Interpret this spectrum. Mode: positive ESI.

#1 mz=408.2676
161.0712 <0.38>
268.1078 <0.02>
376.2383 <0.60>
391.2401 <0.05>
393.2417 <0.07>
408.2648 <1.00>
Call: Best ion formula, uncertain: C25H34N3O2+. Retention 4355 s.
Peak formulas, by exact mass: 161.0712 = C9H9N2O+; 268.1078 = C15H14N3O2+; 376.2383 = C24H30N3O+ loss of CH4O; 391.2401 = C25H31N2O2+ loss of NH3; 393.2417 = C24H31N3O2+•; 408.2648 = precursor

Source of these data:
Organism: Streptomyces coelicolor
MS platform: Diones UltiMate 3000
Preparation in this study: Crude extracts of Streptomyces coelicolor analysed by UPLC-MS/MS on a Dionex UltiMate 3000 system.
Dataset: Streptomyces data August 2019
Tags: Streptomyces
